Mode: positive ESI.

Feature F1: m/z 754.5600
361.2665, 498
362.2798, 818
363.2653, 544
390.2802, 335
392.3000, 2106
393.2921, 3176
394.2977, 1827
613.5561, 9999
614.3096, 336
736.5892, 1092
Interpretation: No confident match or formula. RT 49.9 min.

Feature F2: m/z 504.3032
118.0021, 330
155.1496, 377
310.1297, 333
341.3041, 1427 C21H41O3+
443.2526, 1590 C21H41NaO6P+ (C2H7NO lost)
461.2608, 9999 C21H43NaO7P+ (C2H5N lost)
Interpretation: [M+Na]+ of LPE 18:0, C23H48NO7P. RT 22.0 min.

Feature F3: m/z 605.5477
93.0694, 544 C7H9+
95.0852, 6684 C7H11+
97.1008, 3435 C7H13+
99.0802, 274 C6H11O+
107.0850, 680 C8H11+
109.1007, 4655 C8H13+
111.0801, 252
111.1163, 1970 C8H15+
121.1006, 2715 C9H13+
123.1163, 2268 C9H15+
125.1322, 311 C9H17+
135.0791, 245
135.1161, 2519 C10H15+
137.1317, 1122 C10H17+
149.1317, 1402 C11H17+
151.1474, 707 C11H19+
153.1265, 372 C10H17O+
163.1477, 458 C12H19+
165.1629, 861 C12H21+
177.1619, 267
247.2410, 1189 C18H31+
249.2568, 240
265.2512, 2514 C18H33O+
267.2667, 810 C18H35O+
605.5471, 9999 C39H73O4+ (precursor)
Interpretation: Composition C39H73O4+; not identified further. RT 12.2 min.

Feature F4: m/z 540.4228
104.0701, 1209 C4H10NO2+
109.1006, 862 C8H13+
115.0748, 1570 C6H11O2+
122.0806, 453 C4H12NO3+
137.0951, 779 C9H13O+
139.0745, 1077 C8H11O2+
149.1315, 1020 C11H17+
151.1472, 1344 C11H19+
155.1059, 1477 C9H15O2+
167.1057, 3286 C10H15O2+
167.1421, 797 C11H19O+
169.0486, 1490 C8H9O4+
177.1266, 1120 C12H17O+
195.1370, 9999 C12H19O2+
225.1108, 7065 C12H17O4+
256.2621, 1034 C16H34NO+
270.2777, 1306 C17H36NO+
281.1731, 9301 C16H25O4+
304.2829, 1606 C17H38NO3+
354.2243, 311
358.2202, 1582 C18H32NO6+
492.4025, 1297 C30H54NO4+ (CH4O2 lost)
540.4227, 4509 C31H58NO6+ (precursor)
Interpretation: Tentative composition C31H58NO6+. RT 22.1 min.

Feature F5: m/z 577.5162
93.0693, 598 C7H9+
95.0851, 6196 C7H11+
97.1007, 3037 C7H13+
107.0849, 540 C8H11+
109.1006, 4401 C8H13+
111.1163, 1233 C8H15+
121.1005, 2322 C9H13+
123.1162, 2195 C9H15+
125.1320, 294 C9H17+
135.1161, 2447 C10H15+
137.1316, 1052 C10H17+
149.1317, 1110 C11H17+
151.1475, 514 C11H19+
163.1475, 477 C12H19+
165.1627, 547 C12H21+
179.1783, 247
219.2098, 215
221.2256, 255 C16H29+
237.2214, 222
239.2357, 1172 C16H31O+
247.2403, 753 C18H31+
265.2510, 1564 C18H33O+
577.5164, 9999 C37H69O4+ (precursor)
Interpretation: Composition C37H69O4+; not identified further. RT 27.9 min.

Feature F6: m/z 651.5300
91.0539, 7148 C7H7+
93.0695, 5971 C7H9+
95.0852, 9999 C7H11+
97.1007, 3154 C7H13+
105.0694, 4860 C8H9+
107.0850, 3069 C8H11+
109.1007, 5766 C8H13+
111.1164, 1886 C8H15+
117.0693, 5336 C9H9+
119.0850, 5073 C9H11+
121.1007, 2085 C9H13+
123.1163, 2438 C9H15+
129.0692, 2571 C10H9+
131.0849, 6537 C10H11+
133.1005, 3017 C10H13+
135.1162, 1010 C10H15+
137.1315, 1103 C10H17+
141.0692, 781 C11H9+
143.0847, 2335 C11H11+
145.1004, 3681 C11H13+
147.1164, 1230 C11H15+
155.0850, 747 C12H11+
157.1006, 1640 C12H13+
159.1161, 2671 C12H15+
161.1318, 1001 C12H17+
169.1004, 849 C13H13+
171.1156, 1387 C13H15+
173.1317, 1203 C13H17+
183.1160, 726 C14H15+
184.0724, 2135 C9H12O4+•
185.1315, 773 C14H17+
199.1472, 678 C15H19+
201.1624, 1213 C15H21+
267.2671, 666 C18H35O+
341.3028, 2361 C21H41O3+
651.5319, 4746 C43H71O4+ (precursor)
Interpretation: C43H71O4+; most likely C43H72O5 as [M+H-H2O]+. No structure assigned. RT 27.0 min.

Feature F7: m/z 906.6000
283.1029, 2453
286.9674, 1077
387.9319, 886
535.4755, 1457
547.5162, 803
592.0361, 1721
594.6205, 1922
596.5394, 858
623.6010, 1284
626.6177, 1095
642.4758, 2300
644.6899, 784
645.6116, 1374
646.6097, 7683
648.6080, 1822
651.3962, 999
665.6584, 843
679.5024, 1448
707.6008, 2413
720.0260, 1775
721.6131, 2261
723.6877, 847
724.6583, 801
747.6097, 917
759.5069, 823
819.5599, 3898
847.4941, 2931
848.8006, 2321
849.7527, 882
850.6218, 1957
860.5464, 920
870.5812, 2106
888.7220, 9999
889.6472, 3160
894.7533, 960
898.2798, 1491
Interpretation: Not annotated. RT 32.9 min.

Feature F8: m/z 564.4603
104.1065, 407 C5H14NO+
107.0485, 201 C7H7O+
270.2776, 3027 C17H36NO+
321.2043, 1040 C19H29O4+
382.2567, 151 C21H36NO5+
546.4488, 460 C34H60NO4+ (H2O lost)
564.4589, 9999 C34H62NO5+ (precursor)
Interpretation: Best formula C34H61NO5 as [M+H]+; not identified further. RT 27.5 min.

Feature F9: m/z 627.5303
91.0538, 1969 C7H7+
93.0694, 1420 C7H9+
95.0851, 3808 C7H11+
97.1008, 1373 C7H13+
105.0693, 1727 C8H9+
107.0849, 866 C8H11+
109.1006, 2154 C8H13+
111.1163, 692 C8H15+
117.0692, 717 C9H9+
119.0849, 2448 C9H11+
121.1005, 1180 C9H13+
123.1161, 1307 C9H15+
129.0693, 404 C10H9+
131.0849, 1072 C10H11+
133.1004, 1986 C10H13+
135.1160, 569 C10H15+
137.1317, 530 C10H17+
143.0846, 378
145.1000, 750 C11H13+
147.1159, 938 C11H15+
157.1001, 644 C12H13+
159.1156, 420 C12H15+
161.1315, 622 C12H17+
171.1160, 615 C13H15+
175.1473, 538 C13H19+
185.1308, 500 C14H17+
199.1471, 507 C15H19+
203.1783, 1776 C15H23+
267.2661, 490 C18H35O+
269.2247, 1145 C20H29+
293.2243, 929 C22H29+
311.2351, 1793 C22H31O+
341.3028, 9999 C21H41O3+
395.3131, 929 C24H43O4+
515.3629, 591
627.5315, 2868 C41H71O4+ (precursor)
Interpretation: C41H71O4+; most likely C41H72O5 as [M+H-H2O]+. No structure assigned. RT 52.5 min.

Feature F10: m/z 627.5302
91.0538, 5561 C7H7+
93.0695, 4050 C7H9+
95.0851, 9999 C7H11+
97.0646, 1049 C6H9O+
97.1007, 2680 C7H13+
105.0694, 4521 C8H9+
107.0849, 2549 C8H11+
109.1006, 4794 C8H13+
111.1163, 920 C8H15+
117.0694, 1866 C9H9+
119.0849, 6215 C9H11+
121.1005, 2178 C9H13+
123.0796, 641 C8H11O+
123.1162, 2081 C9H15+
129.0692, 1024 C10H9+
131.0848, 2315 C10H11+
133.1004, 4353 C10H13+
135.1158, 690 C10H15+
137.1308, 677
143.0845, 990 C11H11+
145.1008, 1313 C11H13+
147.1159, 1617 C11H15+
151.1456, 358
157.1006, 1267 C12H13+
159.1158, 527 C12H15+
161.0969, 348
161.1316, 875 C12H17+
171.1160, 1192 C13H15+
175.1471, 896 C13H19+
185.1316, 593 C14H17+
203.1779, 1799 C15H23+
269.2253, 493 C20H29+
287.2354, 453 C20H31O+
339.2889, 620 C21H39O3+
341.3029, 7875 C21H41O3+
395.3132, 581 C24H43O4+
Interpretation: C41H71O4+; most likely C41H72O5 as [M+H-H2O]+. No structure assigned. Class: Glycerolipids. RT 33.1 min.

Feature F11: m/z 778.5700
91.0538, 841 C7H7+
93.0694, 1015 C7H9+
95.0851, 1208 C7H11+
105.0691, 650 C8H9+
107.0848, 795 C8H11+
109.1007, 519 C8H13+
117.0693, 497 C9H9+
119.0849, 1046 C9H11+
121.1004, 857 C9H13+
131.0848, 638 C10H11+
133.1003, 736 C10H13+
135.1161, 438 C10H15+
145.1003, 628 C11H13+
147.1161, 493 C11H15+
159.1160, 334
184.0723, 2541 C5H15NO4P+
185.0762, 370
294.3134, 1972 C20H40N+
359.2551, 355
387.2866, 9999 C25H39O3+
389.3023, 473 C25H41O3+
392.2897, 2944 C20H43NO4P+
Interpretation: Composition C45H81NO7P+; not identified further. Class: Glycerophospholipids. RT 51.7 min.

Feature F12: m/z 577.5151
93.0695, 525 C7H9+
95.0852, 6869 C7H11+
97.1008, 3120 C7H13+
107.0850, 723 C8H11+
109.1007, 4707 C8H13+
111.1164, 1113 C8H15+
113.0955, 261
121.1006, 2151 C9H13+
123.1163, 2405 C9H15+
125.1319, 369 C9H17+
135.1161, 1993 C10H15+
137.1317, 1145 C10H17+
149.1317, 1180 C11H17+
151.1475, 699 C11H19+
163.1473, 598 C12H19+
165.1627, 634 C12H21+
177.1631, 276 C13H21+
221.2253, 323 C16H29+
239.2357, 1462 C16H31O+
247.2409, 908 C18H31+
265.2511, 2248 C18H33O+
577.5165, 9999 C37H69O4+ (precursor)
Interpretation: Composition C37H69O4+; not identified further. Class: Glycerolipids. RT 25.8 min.

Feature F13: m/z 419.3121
149.0224, 9999 C8H5O3+
167.0336, 459 C8H7O4+
251.0447, 1144
307.1070, 3586
363.1691, 2395
Interpretation: C26H43O4+; most likely C26H42O4 as [M+H]+. No structure assigned. RT 29.4 min.
Ranked candidates for C26H42O4 [M+H]+: Diisononyl phthalate, CC(C)CCCCCCOC(=O)c1ccccc1C(=O)OCCCCCCC(C)C, p=0.30 | Octyl decyl phthalate, CCCCCCCCCCOC(=O)c1ccccc1C(=O)OCCCCCCCC, p=0.04 | other, p=0.66

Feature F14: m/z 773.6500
184.0724, 9999 C5H15NO4P+
185.0761, 1185
Interpretation: [M+H]+ of SM 39:1;O2, C44H89N2O6P (rule-based lipid annotation). RT 24.0 min.

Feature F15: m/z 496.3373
104.1065, 3640 C5H14NO+
184.0723, 9999 C5H15NO4P+
341.3031, 981 C21H41O3+
441.2138, 868
478.3263, 701 C24H49NO6P+ (H2O lost)
Interpretation: Lipid: LPC 16:0 (C24H50NO7P, [M+H]+). Branching and the place of the chain on the backbone are not determined. RT 22.5 min.

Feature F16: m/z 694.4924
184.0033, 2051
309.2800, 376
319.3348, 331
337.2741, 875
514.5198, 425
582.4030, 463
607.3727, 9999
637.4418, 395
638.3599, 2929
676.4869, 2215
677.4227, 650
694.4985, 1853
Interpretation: Unknown. RT 30.8 min.

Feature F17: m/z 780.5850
159.8476, 474
192.8038, 505
195.0641, 532 C10H11O4+
255.1107, 474
294.3137, 1576 C20H40N+
320.8639, 505
355.8445, 555
363.0088, 562
389.3028, 9999 C25H41O3+
392.2896, 2213 C20H43NO4P+
627.7504, 480
663.7598, 615
Interpretation: Composition C45H83NO7P+; not identified further. RT 52.4 min.

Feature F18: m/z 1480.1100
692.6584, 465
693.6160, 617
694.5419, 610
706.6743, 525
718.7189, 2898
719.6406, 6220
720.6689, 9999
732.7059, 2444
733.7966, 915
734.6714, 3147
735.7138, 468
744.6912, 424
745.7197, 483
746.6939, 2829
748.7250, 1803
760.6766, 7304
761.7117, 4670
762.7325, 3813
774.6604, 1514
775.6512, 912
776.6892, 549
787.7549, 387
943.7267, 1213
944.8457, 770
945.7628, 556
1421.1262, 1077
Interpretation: Not annotated. RT 44.8 min.

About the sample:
Species: Homo sapiens
MS platform: LTQ Orbitrap Velos
Preparation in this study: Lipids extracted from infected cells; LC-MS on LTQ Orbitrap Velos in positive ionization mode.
Dose: MOI 5
Treatment: icSARS-CoV infection
Material: cells
Method: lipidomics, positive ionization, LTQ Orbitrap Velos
Time: 0 h post-infection
Strain: 2B4
Title: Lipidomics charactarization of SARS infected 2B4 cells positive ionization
